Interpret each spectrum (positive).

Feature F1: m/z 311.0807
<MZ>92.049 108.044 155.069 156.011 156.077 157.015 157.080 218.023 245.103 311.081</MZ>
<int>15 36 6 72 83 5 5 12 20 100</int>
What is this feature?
Putatively Sulfadimethoxine (C12H14N4O4S, [M+H]+): c1(S(=O)(=O)Nc2cc(OC)nc(OC)n2)ccc(N)cc1 The spectrum does not separate it from Sulfadoxine (COc1ncnc(NS(=O)(=O)c2ccc(N)cc2)c1OC). RT 203 s.
Peaks: 92.049 C6H6N+; 108.044 C6H6NO+; 156.011 C6H6NO2S+ (loss of C6H9N3O2); 156.077 C6H10N3O2+ (loss of C6H5NO2S); 218.023 C6H8N3O4S+ (loss of C6H7N); 245.103 C12H13N4O2+ (loss of H2O2S); 311.081 C12H15N4O4S+ (precursor)

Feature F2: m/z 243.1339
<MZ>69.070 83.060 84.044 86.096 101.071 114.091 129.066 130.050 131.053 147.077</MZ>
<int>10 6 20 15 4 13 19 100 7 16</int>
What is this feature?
C11H19N2O4+; most likely C11H18N2O4 as [M+H]+. No structure assigned. Class: Carboxylic acids and derivatives. RT 125 s.
Peaks: 69.070 C5H9+ (loss of C6H10N2O4); 83.060 C4H7N2+ (loss of C7H12O4); 84.044 C4H6NO+ (loss of C7H13NO3); 86.096 C5H12N+ (loss of C6H7NO4); 101.071 C4H9N2O+ (loss of C7H10O3); 114.091 C6H12NO+ (loss of C5H7NO3); 129.066 C5H9N2O2+ (loss of C6H10O2); 130.050 C5H8NO3+ (loss of C6H11NO); 147.077 C5H11N2O3+ (loss of C6H8O)

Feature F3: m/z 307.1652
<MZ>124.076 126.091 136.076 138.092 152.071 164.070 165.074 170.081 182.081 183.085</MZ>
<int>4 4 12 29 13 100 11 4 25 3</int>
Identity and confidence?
Composition C16H23N2O4+; not identified further. RT 170 s.
Peaks: 126.091 C7H12NO+ (loss of C9H11NO3); 136.076 C8H10NO+ (loss of C8H13NO3); 138.092 C8H12NO+ (loss of C8H11NO3); 152.071 C8H10NO2+ (loss of C8H13NO2); 164.070 C9H10NO2+ (loss of C7H13NO2); 170.081 C8H12NO3+ (loss of C8H11NO); 182.081 C9H12NO3+ (loss of C7H11NO)

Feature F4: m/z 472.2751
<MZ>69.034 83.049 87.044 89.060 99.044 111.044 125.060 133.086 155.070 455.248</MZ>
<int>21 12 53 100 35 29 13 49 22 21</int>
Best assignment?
C20H42NO11+; most likely C20H38O11 as [M+NH4]+. No structure assigned. RT 148 s.
Chance of each structure for C20H38O11 [M+NH4]+: OCCOCCOCCOCCOC1COC2C(OCCOCCOCCO)COC12 (in silico) (0.12); OCCOCCOCCOCCOC=COC=COCCOCCOCCOCCO (in silico) (0.03); none of these (0.85)
Peaks: 69.034 C4H5O+; 83.049 C5H7O+; 87.044 C4H7O2+; 89.060 C4H9O2+; 99.044 C5H7O2+; 111.044 C6H7O2+; 125.060 C7H9O2+; 133.086 C6H13O3+; 155.070 C8H11O3+; 455.248 C20H39O11+ (loss of NH3)

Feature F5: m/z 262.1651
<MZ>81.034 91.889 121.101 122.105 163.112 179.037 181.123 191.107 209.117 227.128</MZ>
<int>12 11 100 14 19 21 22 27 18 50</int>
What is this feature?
C12H24NO5+; most likely C12H20O5 as [M+NH4]+. No structure assigned. RT 160 s.
Peaks: 81.034 C5H5O+ (loss of C7H19NO4); 121.101 C9H13+ (loss of C3H11NO5); 163.112 C11H15O+ (loss of CH9NO4); 181.123 C11H17O2+ (loss of CH7NO3); 191.107 C12H15O2+ (loss of H9NO3); 209.117 C12H17O3+ (loss of 2 H2O + NH3); 227.128 C12H19O4+ (loss of H2O + NH3)

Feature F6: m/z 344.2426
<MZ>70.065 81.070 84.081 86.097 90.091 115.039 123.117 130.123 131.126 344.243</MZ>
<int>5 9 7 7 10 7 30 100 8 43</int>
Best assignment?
C18H34NO5+; most likely C18H33NO5 as [M+H]+. No structure assigned. RT 167 s.
Peaks: 70.065 C4H8N+; 81.070 C6H9+; 84.081 C5H10N+; 86.097 C5H12N+; 90.091 C4H12NO+; 115.039 C5H7O3+; 123.117 C9H15+; 130.123 C7H16NO+; 344.243 C18H34NO5+ (precursor)

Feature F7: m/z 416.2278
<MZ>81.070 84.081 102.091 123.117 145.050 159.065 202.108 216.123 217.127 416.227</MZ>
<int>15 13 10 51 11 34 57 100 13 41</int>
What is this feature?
C20H34NO8+; most likely C20H33NO8 as [M+H]+. No structure assigned. RT 151 s.
Peaks: 81.070 C6H9+; 84.081 C5H10N+; 102.091 C5H12NO+; 123.117 C9H15+; 145.050 C6H9O4+; 159.065 C7H11O4+; 202.108 C9H16NO4+; 216.123 C10H18NO4+; 416.227 C20H34NO8+ (precursor)

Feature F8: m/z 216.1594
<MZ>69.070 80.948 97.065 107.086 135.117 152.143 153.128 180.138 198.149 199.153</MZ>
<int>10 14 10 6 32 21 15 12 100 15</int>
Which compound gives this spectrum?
C11H22NO3+; most likely C11H21NO3 as [M+H]+. No structure assigned. RT 194 s.
Chance of each structure for C11H21NO3 [M+H]+: 11-amino-11-oxoundecanoic acid, NC(=O)CCCCCCCCCC(=O)O (in silico) (0.19); 11-amino-2-oxoundecanoic acid, NCCCCCCCCCC(=O)C(=O)O (0.03); none of these (0.78)
Peaks: 69.070 C5H9+ (loss of C6H13NO3); 97.065 C6H9O+ (loss of C5H13NO2); 107.086 C8H11+ (loss of C3H11NO3); 135.117 C10H15+ (loss of CH7NO3); 152.143 C10H18N+ (loss of CH2O2 + H2O); 153.128 C10H17O+ (loss of CH5NO2); 180.138 C11H18NO+ (loss of 2 H2O); 198.149 C11H20NO2+ (loss of H2O)

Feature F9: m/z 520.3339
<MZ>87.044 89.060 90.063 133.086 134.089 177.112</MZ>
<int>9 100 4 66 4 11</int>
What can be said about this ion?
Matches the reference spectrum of undecaethylene glycol. Formula C22H46O12, ion [M+NH4]+, structure OCCOCCOCCOCCOCCOCCOCCOCCOCCOCCOCCO. Compound class: Organooxygen compounds. RT 160 s.
Peaks: 87.044 C4H7O2+; 89.060 C4H9O2+ (piece *CCOCCO); 133.086 C6H13O3+ (piece *CCOCCOCCO); 177.112 C8H17O4+ (piece *CCOCCOCCOCCO)

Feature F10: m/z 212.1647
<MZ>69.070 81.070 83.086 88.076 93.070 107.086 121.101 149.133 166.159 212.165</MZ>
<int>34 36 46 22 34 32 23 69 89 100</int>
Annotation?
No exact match. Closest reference: Dodecanedioic acid, O=C(O)CCCCCCCCCCC(=O)O ([M+H-H2O]+ 213.1485), shifted by -0.9840 (+HN -O). That gives C12H22NO2+. Treat the relationship as a lead only. RT 212 s.
Peaks: 69.070 C5H9+ (loss of C7H13NO2); 81.070 C6H9+ (loss of C6H13NO2); 83.086 C6H11+ (loss of C6H11NO2); 88.076 C4H10NO+ (loss of C8H12O); 93.070 C7H9+ (loss of C5H13NO2); 107.086 C8H11+ (loss of C4H11NO2); 121.101 C9H13+ (loss of C3H9NO2); 149.133 C11H17+ (loss of CH5NO2); 166.159 C11H20N+ (loss of CH2O2); 212.165 C12H22NO2+ (precursor)

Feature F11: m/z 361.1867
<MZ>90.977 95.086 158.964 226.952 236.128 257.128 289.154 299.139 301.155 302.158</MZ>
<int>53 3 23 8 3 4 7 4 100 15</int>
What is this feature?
Unassigned. RT 217 s.

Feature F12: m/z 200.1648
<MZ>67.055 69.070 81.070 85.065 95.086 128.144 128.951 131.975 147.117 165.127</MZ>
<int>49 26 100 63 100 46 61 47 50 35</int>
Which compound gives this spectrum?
Composition C11H22NO2+; not identified further. RT 206 s.
Peaks: 67.055 C5H7+ (loss of C6H15NO2); 69.070 C5H9+ (loss of C6H13NO2); 81.070 C6H9+ (loss of C5H13NO2); 85.065 C5H9O+ (loss of C6H13NO); 95.086 C7H11+ (loss of C4H11NO2); 147.117 C11H15+ (loss of 2 H2O + NH3); 165.127 C11H17O+ (loss of H2O + NH3)

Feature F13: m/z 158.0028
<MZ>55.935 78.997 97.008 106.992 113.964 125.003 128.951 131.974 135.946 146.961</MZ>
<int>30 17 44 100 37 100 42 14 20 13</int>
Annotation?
Unassigned. RT 174 s.

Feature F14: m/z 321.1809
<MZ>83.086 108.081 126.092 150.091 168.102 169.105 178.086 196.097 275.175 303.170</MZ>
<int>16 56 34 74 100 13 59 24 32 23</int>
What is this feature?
C17H25N2O4+; most likely C17H24N2O4 as [M+H]+. No structure assigned. RT 200 s.
Peaks: 83.086 C6H11+; 108.081 C7H10N+; 126.092 C7H12NO+ (loss of C10H13NO3); 150.091 C9H12NO+ (loss of C8H13NO3); 168.102 C9H14NO2+ (loss of C8H11NO2); 178.086 C10H12NO2+ (loss of C7H13NO2); 196.097 C10H14NO3+ (loss of C7H11NO); 275.175 C16H23N2O2+ (loss of CH2O2); 303.170 C17H23N2O3+ (loss of H2O)

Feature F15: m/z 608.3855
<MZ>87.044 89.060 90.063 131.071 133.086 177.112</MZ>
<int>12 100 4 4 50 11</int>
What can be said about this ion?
Tentative: HO-PEG13-OH (C26H54O14, [M+NH4]+), C(COCCOCCOCCOCCOCCOCCOCCOCCOCCO)OCCOCCOCCO, or a close isomer. RT 168 s.
Peaks: 87.044 C4H7O2+; 89.060 C4H9O2+; 133.086 C6H13O3+; 177.112 C8H17O4+

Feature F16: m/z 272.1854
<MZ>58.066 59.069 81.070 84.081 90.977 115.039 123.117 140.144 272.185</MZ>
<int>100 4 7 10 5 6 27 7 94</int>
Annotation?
C14H26NO4+; most likely C14H25NO4 as [M+H]+. No structure assigned. Class: Fatty Acyls. RT 131 s.
Chance of each structure for C14H25NO4 [M+H]+: COC(=O)CCC(=O)OC1CC(C)(C)NC(C)(C)C1 (0.25); CC1(C)CC(OC(=O)CCCC(=O)O)CC(C)(C)N1 (0.23); CC(CC(=O)OC1CC(C)(C)NC(C)(C)C1)C(=O)O (0.04); none of these (0.48)
Peaks: 58.066 C3H8N+; 81.070 C6H9+ (loss of C8H17NO4); 84.081 C5H10N+ (loss of C9H16O4); 115.039 C5H7O3+ (loss of C9H19NO); 123.117 C9H15+ (loss of C5H11NO4); 140.144 C9H18N+ (loss of C5H8O4); 272.185 C14H26NO4+ (precursor)

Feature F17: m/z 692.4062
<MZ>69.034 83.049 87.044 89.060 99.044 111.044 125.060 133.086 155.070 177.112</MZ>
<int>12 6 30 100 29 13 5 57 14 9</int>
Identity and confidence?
C30H62NO16+; most likely C30H58O16 as [M+NH4]+. No structure assigned. RT 170 s.
Peaks: 69.034 C4H5O+; 83.049 C5H7O+; 87.044 C4H7O2+; 89.060 C4H9O2+; 99.044 C5H7O2+; 111.044 C6H7O2+; 125.060 C7H9O2+; 133.086 C6H13O3+; 155.070 C8H11O3+; 177.112 C8H17O4+

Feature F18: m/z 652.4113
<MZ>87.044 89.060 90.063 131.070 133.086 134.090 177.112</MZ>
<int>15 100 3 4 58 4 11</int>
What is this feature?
Formula C28H58O15, ion [M+NH4]+. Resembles HO-PEG14-OH (OCCOCCOCCOCCOCCOCCOCCOCCOCCOCCOCCOCCOCCOCCO) but not peak for peak; possibly an isomer. RT 171 s.
Peaks: 87.044 C4H7O2+; 89.060 C4H9O2+; 131.070 C6H11O3+; 133.086 C6H13O3+; 177.112 C8H17O4+

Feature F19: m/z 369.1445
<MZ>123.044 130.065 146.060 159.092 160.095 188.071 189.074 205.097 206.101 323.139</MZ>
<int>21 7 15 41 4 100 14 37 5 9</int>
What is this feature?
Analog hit: a known compound | O=C(CCc1ccccc1)NC(Cc1c[nH]c2ccccc12)C(=O)O | [M+H]+ | delta +31.9898 | +O2. So [M+H]+ of C20H20N2O5. Treat the relationship as a lead only. RT 197 s.
Peaks: 123.044 C7H7O2+; 130.065 C9H8N+; 146.060 C9H8NO+; 159.092 C10H11N2+; 188.071 C11H10NO2+ (loss of C9H11NO3); 205.097 C11H13N2O2+ (loss of C9H8O3); 323.139 C19H19N2O3+ (loss of CH2O2)

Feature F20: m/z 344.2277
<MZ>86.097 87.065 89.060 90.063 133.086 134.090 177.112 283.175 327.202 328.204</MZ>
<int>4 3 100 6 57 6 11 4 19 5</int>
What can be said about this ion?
C14H30O8, seen as [M+NH4]+; assigned to heptaethylene glycol, OCCOCCOCCOCCOCCOCCOCCO. Class: Organooxygen compounds. RT 132 s.
Chance of each structure for C14H30O8 [M+NH4]+: heptaethylene glycol, OCCOCCOCCOCCOCCOCCOCCO (0.94); none of these (0.06)
Peaks: 89.060 C4H9O2+ (piece *CCOCCO); 133.086 C6H13O3+ (piece *CCOCCOCCO); 177.112 C8H17O4+ (piece *CCOCCOCCOCCO); 283.175 C12H27O7+ (piece *OCCOCCOCCOCCOCCOCCO); 327.202 C14H31O8+ (loss of NH3)

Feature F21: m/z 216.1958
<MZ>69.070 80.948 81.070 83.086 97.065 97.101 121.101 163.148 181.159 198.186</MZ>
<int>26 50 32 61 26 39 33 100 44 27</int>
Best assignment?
Composition C12H26NO2+; not identified further. RT 215 s.
Chance of each structure for C12H25NO2 [M+H]+: 12-hydroxydodecanamide, NC(=O)CCCCCCCCCCCO (0.15); 3-hydroxydodecanamide, CCCCCCCCCC(O)CC(N)=O (0.07); none of these (0.78)
Peaks: 69.070 C5H9+ (loss of C7H17NO2); 81.070 C6H9+ (loss of C6H17NO2); 83.086 C6H11+ (loss of C6H15NO2); 97.065 C6H9O+ (loss of C6H17NO); 97.101 C7H13+ (loss of C5H13NO2); 121.101 C9H13+ (loss of C3H13NO2); 163.148 C12H19+ (loss of 2 H2O + NH3); 181.159 C12H21O+ (loss of H2O + NH3); 198.186 C12H24NO+ (loss of H2O)

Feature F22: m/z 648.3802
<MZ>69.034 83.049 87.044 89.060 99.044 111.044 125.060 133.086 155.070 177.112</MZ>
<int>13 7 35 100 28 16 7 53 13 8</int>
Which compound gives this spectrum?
C28H58NO15+; most likely C28H54O15 as [M+NH4]+. No structure assigned. RT 166 s.
Chance of each structure for C28H54O15 [M+NH4]+: OCCOCCOCCOCCOCCOCCOC1COC2C(OCCOCCOCCOCCOCCO)COC12 (in silico) (0.14); none of these (0.86)
Peaks: 69.034 C4H5O+; 83.049 C5H7O+; 87.044 C4H7O2+; 89.060 C4H9O2+; 99.044 C5H7O2+; 111.044 C6H7O2+; 125.060 C7H9O2+; 133.086 C6H13O3+; 155.070 C8H11O3+; 177.112 C8H17O4+

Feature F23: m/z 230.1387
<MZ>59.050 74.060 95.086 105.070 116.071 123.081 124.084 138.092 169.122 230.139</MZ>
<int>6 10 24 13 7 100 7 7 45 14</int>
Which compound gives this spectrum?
Composition C11H20NO4+; not identified further. RT 144 s.
Peaks: 59.050 C3H7O+ (loss of C8H13NO3); 74.060 C3H8NO+ (loss of C8H12O3); 95.086 C7H11+ (loss of C4H9NO4); 105.070 C8H9+ (loss of C3H11NO4); 116.071 C5H10NO2+ (loss of C6H10O2); 123.081 C8H11O+ (loss of C3H9NO3); 138.092 C8H12NO+ (loss of C3H8O3); 169.122 C10H17O2+ (loss of CH3NO2); 230.139 C11H20NO4+ (precursor)

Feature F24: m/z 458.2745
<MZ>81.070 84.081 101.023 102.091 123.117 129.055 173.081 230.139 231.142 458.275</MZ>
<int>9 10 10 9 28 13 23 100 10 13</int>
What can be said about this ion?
C23H40NO8+; most likely C23H39NO8 as [M+H]+. No structure assigned. Class: Carboxylic acids and derivatives. RT 201 s.
Chance of each structure for C23H39NO8 [M+H]+: CCOC(=O)CCC(=O)OCCN1C(C)(C)CC(OC(=O)CCC(=O)OCC)CC1(C)C (in silico) (0.22); none of these (0.78)
Peaks: 81.070 C6H9+; 84.081 C5H10N+; 101.023 C4H5O3+; 102.091 C5H12NO+; 123.117 C9H15+; 129.055 C6H9O3+; 173.081 C8H13O4+; 230.139 C11H20NO4+; 458.275 C23H40NO8+ (precursor)

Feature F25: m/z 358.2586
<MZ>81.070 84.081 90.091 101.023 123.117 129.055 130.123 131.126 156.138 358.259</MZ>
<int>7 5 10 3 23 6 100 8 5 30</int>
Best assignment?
C19H36NO5+; most likely C19H35NO5 as [M+H]+. No structure assigned. Class: Fatty Acyls. RT 184 s.
Peaks: 81.070 C6H9+; 84.081 C5H10N+; 90.091 C4H12NO+; 123.117 C9H15+; 129.055 C6H9O3+; 130.123 C7H16NO+; 156.138 C9H18NO+; 358.259 C19H36NO5+ (precursor)

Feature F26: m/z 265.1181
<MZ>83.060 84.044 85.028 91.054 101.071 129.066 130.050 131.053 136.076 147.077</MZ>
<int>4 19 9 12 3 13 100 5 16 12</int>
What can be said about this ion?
Level 2: Phenylacetylglutamine | C13H16N2O4 | [M+H]+ | N=C(O)CCC(N=C(O)Cc1ccccc1)C(=O)O. Belongs to Organic acids and derivatives / Carboxylic acids and derivatives. RT 127 s.
Peaks: 83.060 C4H7N2+ (loss of C9H10O4); 84.044 C4H6NO+ (loss of C9H11NO3); 91.054 C7H7+ benzyl/tropylium; 101.071 C4H9N2O+ (loss of C9H8O3); 129.066 C5H9N2O2+ (loss of C8H8O2); 130.050 C5H8NO3+ (piece *C(CCC(=N)O)C(=O)O); 136.076 C8H10NO+ (piece *N=C(O)Cc1ccccc1); 147.077 C5H11N2O3+ (loss of C8H6O)

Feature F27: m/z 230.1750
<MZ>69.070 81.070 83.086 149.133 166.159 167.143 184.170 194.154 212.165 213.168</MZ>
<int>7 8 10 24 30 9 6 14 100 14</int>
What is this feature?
C12H24NO3+; most likely C12H23NO3 as [M+H]+. No structure assigned. Class: Fatty Acyls. RT 212 s.
Chance of each structure for C12H23NO3 [M+H]+: 12-amino-12-oxododecanoic acid, NC(=O)CCCCCCCCCCC(=O)O (in silico) (0.21); none of these (0.79)
Peaks: 69.070 C5H9+ (loss of C7H15NO3); 81.070 C6H9+ (loss of C6H15NO3); 83.086 C6H11+ (loss of C6H13NO3); 149.133 C11H17+ (loss of CH7NO3); 166.159 C11H20N+ (loss of CH2O2 + H2O); 167.143 C11H19O+ (loss of CH5NO2); 184.170 C11H22NO+ (loss of CH2O2); 194.154 C12H20NO+ (loss of 2 H2O); 212.165 C12H22NO2+ (loss of H2O)

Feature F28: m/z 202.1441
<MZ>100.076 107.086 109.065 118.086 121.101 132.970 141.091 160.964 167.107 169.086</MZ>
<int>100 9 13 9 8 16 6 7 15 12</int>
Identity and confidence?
Composition C10H20NO3+; not identified further. RT 161 s.
Peaks: 100.076 C5H10NO+ (loss of C5H10O2); 107.086 C8H11+ (loss of C2H9NO3); 109.065 C7H9O+ (loss of C3H11NO2); 118.086 C5H12NO2+ (loss of C5H8O); 121.101 C9H13+ (loss of CH7NO3); 141.091 C8H13O2+ (loss of C2H7NO); 167.107 C10H15O2+ (loss of H2O + NH3)

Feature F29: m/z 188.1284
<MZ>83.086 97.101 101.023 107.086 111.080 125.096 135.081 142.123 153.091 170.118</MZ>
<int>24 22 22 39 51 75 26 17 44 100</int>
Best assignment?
Composition C9H18NO3+; not identified further. RT 152 s.
Peaks: 83.086 C6H11+ (loss of C3H7NO3); 97.101 C7H13+ (loss of C2H5NO3); 101.023 C4H5O3+ (loss of C5H13N); 107.086 C8H11+ (loss of CH7NO3); 111.080 C7H11O+ (loss of C2H7NO2); 125.096 C8H13O+ (loss of CH5NO2); 135.081 C9H11O+ (loss of 2 H2O + NH3); 142.123 C8H16NO+ (loss of CH2O2); 153.091 C9H13O2+ (loss of H2O + NH3); 170.118 C9H16NO2+ (loss of H2O)

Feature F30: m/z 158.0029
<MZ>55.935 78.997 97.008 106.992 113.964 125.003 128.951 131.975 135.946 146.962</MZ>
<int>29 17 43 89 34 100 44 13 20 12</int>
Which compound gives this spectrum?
Unknown. RT 163 s.

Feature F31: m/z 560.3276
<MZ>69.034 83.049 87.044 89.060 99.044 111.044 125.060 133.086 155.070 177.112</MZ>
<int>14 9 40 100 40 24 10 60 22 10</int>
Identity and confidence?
C24H50NO13+; most likely C24H46O13 as [M+NH4]+. No structure assigned. RT 159 s.
Peaks: 69.034 C4H5O+; 83.049 C5H7O+; 87.044 C4H7O2+; 89.060 C4H9O2+; 99.044 C5H7O2+; 111.044 C6H7O2+; 125.060 C7H9O2+; 133.086 C6H13O3+; 155.070 C8H11O3+; 177.112 C8H17O4+

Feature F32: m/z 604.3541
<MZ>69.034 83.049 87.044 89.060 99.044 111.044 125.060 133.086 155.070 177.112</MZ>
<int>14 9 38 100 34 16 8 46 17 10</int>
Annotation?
C26H54NO14+; most likely C26H50O14 as [M+NH4]+. No structure assigned. RT 163 s.
Peaks: 69.034 C4H5O+; 83.049 C5H7O+; 87.044 C4H7O2+; 89.060 C4H9O2+; 99.044 C5H7O2+; 111.044 C6H7O2+; 125.060 C7H9O2+; 133.086 C6H13O3+; 155.070 C8H11O3+; 177.112 C8H17O4+

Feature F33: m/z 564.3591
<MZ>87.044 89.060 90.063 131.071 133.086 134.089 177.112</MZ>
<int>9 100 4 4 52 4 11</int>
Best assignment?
C24H50O13, seen as [M+NH4]+. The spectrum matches dodecaethylene glycol, OCCOCCOCCOCCOCCOCCOCCOCCOCCOCCOCCOCCO (MSI level 2). RT 164 s.
Peaks: 87.044 C4H7O2+; 89.060 C4H9O2+ (piece *CCOCCO); 131.071 C6H11O3+; 133.086 C6H13O3+ (piece *CCOCCOCCO); 177.112 C8H17O4+ (piece *CCOCCOCCOCCO)

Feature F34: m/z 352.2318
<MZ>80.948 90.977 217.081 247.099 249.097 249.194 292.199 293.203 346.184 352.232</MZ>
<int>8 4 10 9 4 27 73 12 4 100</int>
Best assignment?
No confident match or formula. RT 195 s.

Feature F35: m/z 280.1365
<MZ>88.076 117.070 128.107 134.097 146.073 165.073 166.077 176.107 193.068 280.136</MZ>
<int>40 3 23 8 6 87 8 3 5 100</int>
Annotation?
C15H21NO2S, seen as [M+H]+. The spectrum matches 2-Methyl-4'-(methylthio)-2-morpholinopropiophenone, CSc1ccc(C(=O)C(C)(C)N2CCOCC2)cc1 (MSI level 2). RT 186 s.
Peaks: 88.076 C4H10NO+ (piece *N1CCOCC1); 117.070 C9H9+ (loss of C6H13NO2S); 128.107 C7H14NO+ (piece *C(C)(C)N1CCOCC1); 165.073 C10H13S+ (loss of C5H9NO2); 193.068 C11H13OS+ (piece *C(C)(C)C(=O)c1ccc(SC)cc1); 280.136 C15H22NO2S+ (precursor)

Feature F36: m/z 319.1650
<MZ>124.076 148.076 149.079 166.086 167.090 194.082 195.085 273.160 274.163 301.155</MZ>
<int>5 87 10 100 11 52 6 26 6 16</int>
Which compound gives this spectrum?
C17H23N2O4+; most likely C17H22N2O4 as [M+H]+. No structure assigned. RT 193 s.
Peaks: 124.076 C7H10NO+ (loss of C10H13NO3); 148.076 C9H10NO+ (loss of C8H13NO3); 166.086 C9H12NO2+ (loss of C8H11NO2); 194.082 C10H12NO3+ (loss of C7H11NO); 273.160 C16H21N2O2+ (loss of CH2O2); 301.155 C17H21N2O3+ (loss of H2O)

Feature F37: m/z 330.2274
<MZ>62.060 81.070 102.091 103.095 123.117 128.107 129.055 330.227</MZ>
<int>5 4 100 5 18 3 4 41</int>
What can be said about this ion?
C17H32NO5+; most likely C17H31NO5 as [M+H]+. No structure assigned. Class: Fatty Acyls. RT 152 s.
Chance of each structure for C17H31NO5 [M+H]+: CCOC(=O)CCC(=O)OC1CC(C)(C)N(CCO)C(C)(C)C1 (in silico) (0.20); CCOC(=O)CCC(=O)OC(C)N1C(C)(C)CC(O)CC1(C)C (0.03); none of these (0.77)
Peaks: 62.060 C2H8NO+; 81.070 C6H9+; 102.091 C5H12NO+; 123.117 C9H15+; 330.227 C17H32NO5+ (precursor)

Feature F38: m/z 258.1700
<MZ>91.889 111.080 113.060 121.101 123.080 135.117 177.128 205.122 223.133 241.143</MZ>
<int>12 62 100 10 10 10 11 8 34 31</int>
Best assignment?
Composition C13H24NO4+; not identified further. RT 207 s.
Peaks: 111.080 C7H11O+ (loss of C6H13NO3); 113.060 C6H9O2+ (loss of C7H15NO2); 121.101 C9H13+ (loss of C4H11NO4); 123.080 C8H11O+ (loss of C5H13NO3); 135.117 C10H15+ (loss of C3H9NO4); 177.128 C12H17O+ (loss of CH7NO3); 205.122 C13H17O2+ (loss of 2 H2O + NH3); 223.133 C13H19O3+ (loss of H2O + NH3); 241.143 C13H21O4+ (loss of NH3)

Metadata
Sample origin: Homo sapiens
Acquired on: Q Exactive
Method: positive mode, Q Exactive
Material: stool
Clinical group: schizophrenia
Project: Schizophrenia and aging study
Tags: Metabolomics, Stool, LC/MS
